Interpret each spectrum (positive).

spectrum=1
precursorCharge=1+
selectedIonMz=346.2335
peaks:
- 84.0813;5 "C5H10N+"
- 86.0969;100 "C5H12N+"
- 129.1023;4 "C6H13N2O+"
- 169.1334;6 "C9H17N2O+"
- 199.1803;48 "C11H23N2O+"
- 215.1389;5 "C10H19N2O3+"
- 227.1752;14 "C12H23N2O2+"
- 247.1105;7
ID: C16H32N3O5+; most likely C16H31N3O5 as [M+H]+. No structure assigned. Confidence 0.99. tR 150 s.

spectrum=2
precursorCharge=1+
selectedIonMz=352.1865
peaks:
- 84.0813;9 "C5H10N+"
- 86.0969;15 "C5H12N+"
- 120.0809;9
- 129.1023;9 "C6H13N2O+"
- 136.0757;33 "C8H10NO+"
- 143.1179;100 "C7H15N2O+"
- 165.0546;22 "C9H9O3+"
- 171.1127;44
- 182.0811;50 "C9H12NO3+"
- 207.1126;4
- 235.1070;6
- 253.1180;17
ID: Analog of Ile-Tyr (CCC(C)C(N)C(=O)NC(Cc1ccc(O)cc1)C(=O)O); mass difference +57.0215, +C2H3NO. (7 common, 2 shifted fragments) Ion C17H26N3O5+, neutral C17H25N3O5. Treat the relationship as a lead only. tR 151 s.

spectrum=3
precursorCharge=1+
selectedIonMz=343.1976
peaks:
- 84.0813;28 "C5H10N+"
- 86.0970;68 "C5H12N+"
- 116.0709;15 "C5H10NO2+"
- 120.0810;12
- 129.1024;24 "C6H13N2O+"
- 143.1179;23 "C7H15N2O+"
- 155.0815;21 "C7H11N2O2+"
- 173.0921;100 "C7H13N2O3+"
- 173.1279;12 "C8H17N2O2+"
- 200.1393;25 "C9H18N3O2+"
- 212.1035;10 "C9H14N3O3+"
- 229.1545;22 "C11H21N2O3+"
- 267.1337;17 "C13H19N2O4+ (C2H8N2O lost)"
- 309.1443;23
ID: C15H27N4O5+; most likely C15H26N4O5 as [M+H]+. No structure assigned. Confidence 0.99. tR 151 s.

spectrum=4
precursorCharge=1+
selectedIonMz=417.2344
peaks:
- 84.0449;8 "C4H6NO+"
- 84.0813;11 "C5H10N+"
- 86.0969;100 "C5H12N+"
- 129.1023;11 "C6H13N2O+"
- 143.1178;11 "C7H15N2O+"
- 157.1334;12 "C8H17N2O+"
- 171.1127;9 "C8H15N2O2+"
- 185.1288;9 "C9H17N2O2+"
- 185.1648;29 "C10H21N2O+"
- 189.1233;8 "C8H17N2O3+"
- 201.1232;13 "C9H17N2O3+"
- 213.1596;13 "C11H21N2O2+"
- 217.1182;10 "C9H17N2O4+"
- 229.1184;8 "C10H17N2O4+"
ID: C18H33N4O7+; most likely C18H32N4O7 as [M+H]+. No structure assigned. Confidence 0.93. tR 153 s.

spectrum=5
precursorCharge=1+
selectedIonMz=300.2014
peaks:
- 84.0813;12
- 86.0969;48
- 89.0602;100 "C4H9O2+"
- 110.0716;6
- 116.0708;64
- 129.1023;9
- 133.0859;63 "C6H13O3+"
- 141.1022;44
- 157.1335;28
- 169.0970;33
- 177.1120;17
- 185.1284;6
- 229.1545;63
- 283.1749;47 "C12H27O7+ (NH3 lost)"
ID: Composition C12H30NO7+; not identified further. Confidence 1.00. tR 156 s.

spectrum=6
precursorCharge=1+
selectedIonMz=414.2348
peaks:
- 84.0450;47 "C4H6NO+"
- 84.0813;27 "C5H10N+"
- 86.0970;53 "C5H12N+"
- 101.0713;79 "C4H9N2O+"
- 110.0716;14 "C5H8N3+"
- 116.0709;17 "C5H10NO2+"
- 129.1023;24 "C6H13N2O+"
- 143.1179;61 "C7H15N2O+"
- 155.0815;12 "C7H11N2O2+"
- 171.1127;24 "C8H15N2O2+"
- 226.1185;23 "C10H16N3O3+"
- 227.1024;23 "C10H15N2O4+"
- 229.1546;100 "C11H21N2O3+"
- 299.1715;11 "C13H23N4O4+"
ID: C18H32N5O6+; most likely C18H31N5O6 as [M+H]+. No structure assigned. Confidence 0.98. tR 156 s.

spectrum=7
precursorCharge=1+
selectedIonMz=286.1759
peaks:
- 84.0449;7 "C4H6NO+"
- 84.0813;20 "C5H10N+"
- 86.0969;45 "C5H12N+"
- 87.0445;16 "C4H7O2+"
- 101.0713;5 "C4H9N2O+"
- 116.0708;48 "C5H10NO2+"
- 127.0867;100 "C6H11N2O+"
- 129.1023;44 "C6H13N2O+"
- 143.1178;21 "C7H15N2O+"
- 155.0814;57 "C7H11N2O2+"
- 187.1440;16 "C9H19N2O2+ (C4H5NO2 lost)"
- 229.1545;22 "C11H21N2O3+ (C2H3NO lost)"
- 242.1859;4 "C12H24N3O2+ (CO2 lost)"
- 286.1762;19 "C13H24N3O4+ precursor"
ID: C13H24N3O4+; most likely C13H23N3O4 as [M+H]+. No structure assigned. Confidence 0.95. tR 157 s.
Possible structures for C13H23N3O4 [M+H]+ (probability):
Gly-Pro-Ile, CCC(C)C(NC(=O)C1CCCN1C(=O)CN)C(=O)O, p=0.20
Gly-Pro-Leu, CC(C)CC(NC(=O)C1CCCN1C(=O)CN)C(=O)O, p=0.17
none of these, p=0.63

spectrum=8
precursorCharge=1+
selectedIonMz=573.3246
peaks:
- 84.0813;16 "C5H10N+"
- 86.0969;100 "C5H12N+"
- 87.0558;8 "C3H7N2O+"
- 102.0553;9 "C4H8NO2+"
- 129.1023;20 "C6H13N2O+"
- 133.0608;69 "C4H9N2O3+"
- 183.1128;21 "C9H15N2O2+"
- 185.1648;93 "C10H21N2O+"
- 201.1233;33 "C9H17N2O3+"
- 213.1596;74 "C11H21N2O2+"
- 229.1181;27 "C10H17N2O4+"
- 232.1290;18 "C9H18N3O4+"
- 342.2022;44 "C16H28N3O5+"
- 441.2706;9 "C21H37N4O6+"
ID: C25H45N6O9+; most likely C25H44N6O9 as [M+H]+. No structure assigned. Confidence 1.00. tR 164 s.

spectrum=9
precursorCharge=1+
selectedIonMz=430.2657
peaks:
- 84.0450;8 "C4H6NO+"
- 84.0813;16 "C5H10N+"
- 86.0969;100 "C5H12N+"
- 129.1024;25 "C6H13N2O+"
- 130.0500;14 "C5H8NO3+"
- 143.1179;10 "C7H15N2O+"
- 147.0764;16 "C5H11N2O3+"
- 157.0972;8 "C7H13N2O2+"
- 170.0447;16 "C7H8NO4+"
- 171.1127;9 "C8H15N2O2+"
- 187.0713;20 "C7H11N2O4+"
- 199.1805;25 "C11H23N2O+"
- 204.0976;33 "C7H14N3O4+"
- 227.1753;9 "C12H23N2O2+"
ID: C19H36N5O6+; most likely C19H35N5O6 as [M+H]+. No structure assigned. Confidence 0.95. tR 165 s.

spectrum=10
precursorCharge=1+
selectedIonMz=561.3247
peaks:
- 86.0970;31 "C5H12N+"
- 129.1024;20 "C6H13N2O+"
- 145.0971;69 "C6H13N2O2+"
- 173.0921;100 "C7H13N2O3+"
- 173.1284;83 "C8H17N2O2+"
- 183.1128;33 "C9H15N2O2+"
- 201.1233;78 "C9H17N2O3+"
- 227.1389;19 "C11H19N2O3+"
- 254.1497;17 "C12H20N3O3+"
- 272.1602;27 "C12H22N3O4+"
- 337.1867;16
- 355.1974;57
- 373.2081;24 "C16H29N4O6+"
- 454.2663;26 "C21H36N5O6+"
ID: C24H45N6O9+; most likely C24H44N6O9 as [M+H]+. No structure assigned. Confidence 0.96. tR 168 s.

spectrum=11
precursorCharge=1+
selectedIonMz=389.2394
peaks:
- 84.0814;12 "C5H10N+"
- 86.0970;100 "C5H12N+"
- 120.0809;6
- 129.1023;26 "C6H13N2O+"
- 143.1179;7 "C7H15N2O+"
- 157.0972;8 "C7H13N2O2+"
- 159.1128;18 "C7H15N2O2+"
- 173.1284;12 "C8H17N2O2+"
- 187.1077;9 "C8H15N2O3+"
- 189.1233;10 "C8H17N2O3+"
- 201.1233;8 "C9H17N2O3+"
- 203.1390;11 "C9H19N2O3+"
- 215.1389;12 "C10H19N2O3+"
- 233.1494;11 "C10H21N2O4+"
ID: C17H33N4O6+; most likely C17H32N4O6 as [M+H]+. No structure assigned. Confidence 0.95. tR 168 s.

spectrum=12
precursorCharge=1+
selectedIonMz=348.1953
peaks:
- 84.0449;4 "C4H6NO+"
- 84.0814;10 "C5H10N+"
- 86.0970;20 "C5H12N+"
- 104.0532;5 "C4H10NS+"
- 110.0716;9 "C5H8N3+"
- 120.0810;9
- 129.1024;9 "C6H13N2O+"
- 150.0583;17 "C5H12NO2S+"
- 171.1492;100 "C9H19N2O+"
- 199.1441;36 "C10H19N2O2+"
- 249.1265;9 "C10H21N2O3S+ (C5H9NO lost)"
ID: C15H30N3O4S+; most likely C15H29N3O4S as [M+H]+. No structure assigned. Confidence 0.98. tR 170 s.
Possible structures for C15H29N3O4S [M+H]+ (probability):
Val-Val-Met, CSCCC(NC(=O)C(NC(=O)C(N)C(C)C)C(C)C)C(=O)O, p=0.49
none of these, p=0.51

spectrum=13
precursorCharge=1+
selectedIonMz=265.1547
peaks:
- 86.0970;7 "C5H12N+"
- 120.0810;71
- 166.0863;100 "C9H12NO2+ (C5H9NO lost)"
- 219.1492;6 "C13H19N2O+ (CH2O2 lost)"
- 265.1546;25 "C14H21N2O3+ precursor"
ID: C14H21N2O3+; most likely C14H20N2O3 as [M+H]+. No structure assigned. Class: Carboxylic acids and derivatives. Confidence 0.99. tR 179 s.
Possible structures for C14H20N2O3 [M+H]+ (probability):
Valylphenylalanine, CC(C)C(N)C(=O)NC(Cc1ccccc1)C(=O)O, p=0.30
none of these, p=0.70

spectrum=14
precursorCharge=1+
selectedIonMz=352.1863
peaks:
- 75.0559;11 "C2H7N2O+"
- 84.0450;5 "C4H6NO+"
- 84.0813;11 "C5H10N+"
- 86.0969;54 "C5H12N+"
- 110.0715;4 "C5H8N3+"
- 120.0809;4
- 129.1023;10 "C6H13N2O+"
- 136.0757;27 "C8H10NO+"
- 143.1179;100 "C7H15N2O+"
- 165.0546;21 "C9H9O3+"
- 171.1127;14 "C8H15N2O2+"
- 182.0811;29 "C9H12NO3+"
- 334.1758;10 "C17H24N3O4+ (H2O lost)"
- 352.1850;18 "C17H26N3O5+ precursor"
ID: C17H26N3O5+; most likely C17H25N3O5 as [M+H]+. No structure assigned. Confidence 0.98. tR 181 s.

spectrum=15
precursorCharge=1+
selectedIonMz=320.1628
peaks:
- 75.0559;12
- 84.0813;7 "C5H10N+"
- 86.0969;44 "C5H12N+"
- 104.0532;13 "C4H10NS+"
- 110.0716;6 "C5H8N3+"
- 116.0709;4 "C5H10NO2+"
- 120.0809;15
- 127.0867;4 "C6H11N2O+"
- 129.1023;5 "C6H13N2O+"
- 133.0318;11 "C5H9O2S+"
- 143.1179;100 "C7H15N2O+"
- 150.0582;35 "C5H12NO2S+"
- 171.1127;13
- 173.0920;26 "C7H13N2O3+"
ID: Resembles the [M+H]+ spectrum of Leu-met (CSCCC(NC(=O)C(N)CC(C)C)C(=O)O, m/z 263.1424); the precursor differs by +C2H3NO. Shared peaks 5, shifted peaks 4. Likely C13H25N3O4S, observed as [M+H]+. Treat the relationship as a lead only. tR 183 s.

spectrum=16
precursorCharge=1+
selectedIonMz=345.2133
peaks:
- 84.0813;7 "C5H10N+"
- 86.0969;30 "C5H12N+"
- 87.0558;5 "C3H7N2O+"
- 89.0602;8 "C4H9O2+"
- 120.0809;9
- 127.0867;17 "C6H11N2O+"
- 132.1019;7 "C6H14NO2+"
- 141.1022;26 "C7H13N2O+"
- 152.0706;5 "C8H10NO2+"
- 169.0971;21 "C8H13N2O2+"
- 186.1236;100 "C8H16N3O2+"
- 200.1392;18 "C9H18N3O2+"
- 214.1185;24 "C9H16N3O3+"
- 311.1598;7
ID: C15H29N4O5+; most likely C15H28N4O5 as [M+H]+. No structure assigned. Confidence 0.99. tR 184 s.

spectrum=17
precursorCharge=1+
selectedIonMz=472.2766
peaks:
- 84.0450;13 "C4H6NO+"
- 84.0814;24 "C5H10N+"
- 86.0970;100 "C5H12N+"
- 116.0709;11 "C5H10NO2+"
- 129.1024;29 "C6H13N2O+"
- 157.0972;24 "C7H13N2O2+"
- 167.0815;45 "C8H11N2O2+"
- 173.1285;12 "C8H17N2O2+"
- 185.0921;48 "C8H13N2O3+"
- 185.1649;13 "C10H21N2O+"
- 280.1654;31 "C14H22N3O3+"
- 298.1761;32 "C14H24N3O4+"
- 397.2444;13 "C19H33N4O5+ (C2H5NO2 lost)"
- 472.2752;20 "C21H38N5O7+ precursor"
ID: C21H38N5O7+; most likely C21H37N5O7 as [M+H]+. No structure assigned. Class: Polypeptides. Confidence 0.93. tR 186 s.
Possible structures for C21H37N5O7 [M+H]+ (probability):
CCC(C)C(NC(=O)C(CO)NC(=O)C1CCCN1)C(=O)NC(C(=O)NCC(=O)O)C(C)C (in silico), p=0.10
CC(C)CC(NC(=O)C(CO)NC(=O)C1CCCN1)C(=O)NC(C(=O)NCC(=O)O)C(C)C (in silico), p=0.03
none of these, p=0.87

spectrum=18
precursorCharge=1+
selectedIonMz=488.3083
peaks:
- 84.0450;10 "C4H6NO+"
- 84.0813;18 "C5H10N+"
- 86.0969;100 "C5H12N+"
- 129.1023;19 "C6H13N2O+"
- 143.1179;18 "C7H15N2O+"
- 157.1335;13 "C8H17N2O+"
- 159.1127;35 "C7H15N2O2+"
- 171.1127;14 "C8H15N2O2+"
- 185.1288;9 "C9H17N2O2+"
- 185.1648;31 "C10H21N2O+"
- 187.1076;30 "C8H15N2O3+"
- 213.1596;24 "C11H21N2O2+"
- 229.1181;8 "C10H17N2O4+"
- 282.1809;13 "C14H24N3O3+"
ID: C22H42N5O7+; most likely C22H41N5O7 as [M+H]+. No structure assigned. Class: Polypeptides. Confidence 0.93. tR 189 s.

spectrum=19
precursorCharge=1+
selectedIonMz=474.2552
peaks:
- 84.0449;15 "C4H6NO+"
- 84.0813;18 "C5H10N+"
- 86.0969;100 "C5H12N+"
- 102.0553;10 "C4H8NO2+"
- 129.1023;32 "C6H13N2O+"
- 143.1178;19 "C7H15N2O+"
- 147.0762;11 "C5H11N2O3+"
- 157.1335;16 "C8H17N2O+"
- 159.1127;10 "C7H15N2O2+"
- 171.1127;12 "C8H15N2O2+"
- 185.1284;13 "C9H17N2O2+"
- 187.1440;23 "C9H19N2O2+"
- 201.1230;18 "C9H17N2O3+"
- 215.1389;16 "C10H19N2O3+"
ID: C20H36N5O8+; most likely C20H35N5O8 as [M+H]+. No structure assigned. Confidence 0.92. tR 192 s.

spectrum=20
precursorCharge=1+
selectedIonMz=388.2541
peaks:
- 84.0450;8
- 84.0813;17
- 86.0970;44
- 87.1002;6
- 89.0602;100 "C4H9O2+"
- 110.0716;6
- 116.0709;8
- 120.0809;7
- 129.1023;16
- 133.0860;71 "C6H13O3+"
- 136.0758;8
- 145.0971;7
- 177.1122;18 "C8H17O4+"
- 371.2275;24 "C16H35O9+ (NH3 lost)"
ID: Composition C16H38NO9+; not identified further. Confidence 0.99. tR 192 s.

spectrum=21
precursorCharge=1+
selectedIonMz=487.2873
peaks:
- 84.0449;11 "C4H6NO+"
- 84.0813;23 "C5H10N+"
- 86.0969;100 "C5H12N+"
- 110.0715;9 "C5H8N3+"
- 129.1023;25 "C6H13N2O+"
- 133.0608;39 "C4H9N2O3+"
- 143.1178;74 "C7H15N2O+"
- 157.1335;37 "C8H17N2O+"
- 171.1127;67 "C8H15N2O2+"
- 185.1284;12 "C9H17N2O2+"
- 197.1283;12 "C10H17N2O2+"
- 242.1497;74 "C11H20N3O3+"
- 246.1446;16 "C10H20N3O4+"
- 327.2388;12 "C16H31N4O3+"
ID: C21H39N6O7+; most likely C21H38N6O7 as [M+H]+. No structure assigned. Confidence 0.99. tR 193 s.

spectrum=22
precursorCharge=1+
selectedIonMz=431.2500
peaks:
- 84.0450;12 "C4H6NO+"
- 84.0813;14 "C5H10N+"
- 86.0969;100 "C5H12N+"
- 102.0553;12 "C4H8NO2+"
- 129.1023;14 "C6H13N2O+"
- 132.1019;16 "C6H14NO2+"
- 143.1179;16 "C7H15N2O+"
- 171.1127;15 "C8H15N2O2+"
- 185.1648;23 "C10H21N2O+"
- 201.1232;21 "C9H17N2O3+"
- 213.1596;16 "C11H21N2O2+"
- 219.1337;11 "C9H19N2O4+"
- 229.1182;20 "C10H17N2O4+"
- 243.1337;17 "C11H19N2O4+"
ID: C19H35N4O7+; most likely C19H34N4O7 as [M+H]+. No structure assigned. Confidence 0.91. tR 193 s.

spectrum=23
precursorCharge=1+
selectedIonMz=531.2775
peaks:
- 84.0813;13 "C5H10N+"
- 86.0970;49 "C5H12N+"
- 87.0558;15 "C3H7N2O+"
- 127.0867;17 "C6H11N2O+"
- 129.1023;15 "C6H13N2O+"
- 132.1020;15 "C6H14NO2+"
- 141.1022;27 "C7H13N2O+"
- 159.0764;23 "C6H11N2O3+"
- 169.0971;26 "C8H13N2O2+"
- 186.1237;100 "C8H16N3O2+"
- 187.0713;20 "C7H11N2O4+"
- 197.0920;15 "C9H13N2O3+"
- 214.1185;54 "C9H16N3O3+"
- 329.1456;22 "C13H21N4O6+"
ID: C22H39N6O9+; most likely C22H38N6O9 as [M+H]+. No structure assigned. Class: Carboxylic acids and derivatives. Confidence 0.96. tR 196 s.

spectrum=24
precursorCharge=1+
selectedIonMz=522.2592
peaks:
- 84.0813;29 "C5H10N+"
- 86.0969;59 "C5H12N+"
- 104.0532;100 "C4H10NS+"
- 120.0809;19
- 129.1023;35 "C6H13N2O+"
- 143.1179;51 "C7H15N2O+"
- 160.0790;18 "C7H14NOS+"
- 171.1127;21 "C8H15N2O2+"
- 185.0920;22 "C8H13N2O3+"
- 203.1025;21 "C8H15N2O4+"
- 205.1001;16 "C8H17N2O2S+"
- 221.1131;20 "C8H17N2O5+"
- 233.0953;27
- 334.1424;17 "C13H24N3O5S+"
ID: C21H40N5O8S+; most likely C21H39N5O8S as [M+H]+. No structure assigned. Class: Carboxylic acids and derivatives. Confidence 0.99. tR 197 s.

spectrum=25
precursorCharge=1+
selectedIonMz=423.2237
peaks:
- 75.0559;9 "C2H7N2O+"
- 84.0449;7 "C4H6NO+"
- 84.0813;13 "C5H10N+"
- 86.0969;60 "C5H12N+"
- 120.0809;16
- 129.1023;15 "C6H13N2O+"
- 136.0757;24 "C8H10NO+"
- 143.1178;100 "C7H15N2O+"
- 165.0545;16 "C9H9O3+"
- 171.1127;53 "C8H15N2O2+"
- 182.0811;64 "C9H12NO3+"
- 207.1126;10 "C11H15N2O2+"
- 242.1497;15 "C11H20N3O3+"
- 253.1180;43 "C12H17N2O4+"
ID: C20H31N4O6+; most likely C20H30N4O6 as [M+H]+. No structure assigned. Class: Polypeptides. Confidence 1.00. tR 199 s.

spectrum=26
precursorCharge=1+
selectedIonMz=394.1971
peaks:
- 84.0450;5 "C4H6NO+"
- 84.0814;11 "C5H10N+"
- 86.0970;100 "C5H12N+"
- 110.0716;5 "C5H8N3+"
- 120.0810;76
- 129.1023;11 "C6H13N2O+"
- 136.0757;5 "C8H10NO+"
- 143.1179;4 "C7H15N2O+"
- 185.1648;44 "C10H21N2O+"
- 201.1235;4 "C9H17N2O3+"
- 213.1597;13 "C11H21N2O2+"
- 233.1648;39 "C14H21N2O+"
- 247.1284;4 "C10H19N2O5+"
- 261.1596;9 "C15H21N2O2+"
ID: C19H28N3O6+; most likely C19H27N3O6 as [M+H]+. No structure assigned. Confidence 0.95. tR 202 s.
Possible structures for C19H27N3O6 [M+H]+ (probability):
Ile-Phe-Asp, CCC(C)C(N)C(=O)NC(Cc1ccccc1)C(=O)NC(CC(=O)O)C(=O)O, p=0.51
Leu-Phe-Asp, CC(C)CC(N)C(=O)NC(Cc1ccccc1)C(=O)NC(CC(=O)O)C(=O)O, p=0.09
none of these, p=0.40

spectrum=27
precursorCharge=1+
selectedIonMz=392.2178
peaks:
- 84.0814;28 "C5H10N+"
- 86.0970;87 "C5H12N+"
- 116.0709;33 "C5H10NO2+"
- 120.0810;43
- 129.1024;22 "C6H13N2O+"
- 132.1020;19 "C6H14NO2+"
- 136.0758;36 "C8H10NO+"
- 166.0863;26 "C9H12NO2+"
- 167.0815;25 "C8H11N2O2+"
- 181.0971;17 "C9H13N2O2+"
- 183.1492;51 "C10H19N2O+"
- 211.1441;28 "C11H19N2O2+"
- 279.1339;100 "C14H19N2O4+"
- 392.2172;19 "C20H30N3O5+ precursor"
ID: C20H30N3O5+; most likely C20H29N3O5 as [M+H]+. No structure assigned. Confidence 1.00. tR 203 s.

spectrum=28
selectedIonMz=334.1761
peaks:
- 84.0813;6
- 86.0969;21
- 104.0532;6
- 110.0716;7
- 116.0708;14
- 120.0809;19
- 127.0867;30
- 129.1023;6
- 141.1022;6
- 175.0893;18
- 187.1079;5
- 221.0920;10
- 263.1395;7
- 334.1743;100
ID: Unassigned. tR 205 s.

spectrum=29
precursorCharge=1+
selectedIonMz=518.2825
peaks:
- 84.0449;11 "C4H6NO+"
- 84.0813;12 "C5H10N+"
- 86.0969;60 "C5H12N+"
- 101.0713;14 "C4H9N2O+"
- 129.1023;19 "C6H13N2O+"
- 132.1019;16 "C6H14NO2+"
- 159.0764;35 "C6H11N2O3+"
- 159.1126;9 "C7H15N2O2+"
- 173.1284;100 "C8H17N2O2+"
- 187.0713;29 "C7H11N2O4+"
- 187.1074;9 "C8H15N2O3+"
- 201.1233;38 "C9H17N2O3+"
- 316.1500;25 "C13H22N3O6+"
- 318.1660;8 "C13H24N3O6+"
ID: C22H40N5O9+; most likely C22H39N5O9 as [M+H]+. No structure assigned. Confidence 0.97. tR 206 s.

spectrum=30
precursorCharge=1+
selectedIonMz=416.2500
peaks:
- 84.0449;11 "C4H6NO+"
- 84.0813;17 "C5H10N+"
- 86.0969;100 "C5H12N+"
- 110.0716;44 "C5H8N3+"
- 129.1023;20 "C6H13N2O+"
- 141.1022;10 "C7H13N2O+"
- 155.1178;18 "C8H15N2O+"
- 183.1128;21 "C9H15N2O2+"
- 200.1393;77 "C9H18N3O2+"
- 211.1076;13 "C10H15N2O3+"
- 223.1552;15 "C11H19N4O+"
- 228.1342;47 "C10H18N3O3+"
- 251.1500;19
- 299.1713;16 "C13H23N4O4+"
ID: C18H34N5O6+; most likely C18H33N5O6 as [M+H]+. No structure assigned. Class: Polypeptides. Confidence 0.94. tR 207 s.

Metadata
Organism listed for the study: Lingulodinium
MS platform: Q Exactive
Preparation in this study: PPL solid-phase extraction of seawater DOM and sea spray aerosol samples; untargeted LC-MS/MS on a Q Exactive in positive mode.
Setting: coastal pier, red tide bloom
Material: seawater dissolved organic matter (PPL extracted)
Method: positive mode
Data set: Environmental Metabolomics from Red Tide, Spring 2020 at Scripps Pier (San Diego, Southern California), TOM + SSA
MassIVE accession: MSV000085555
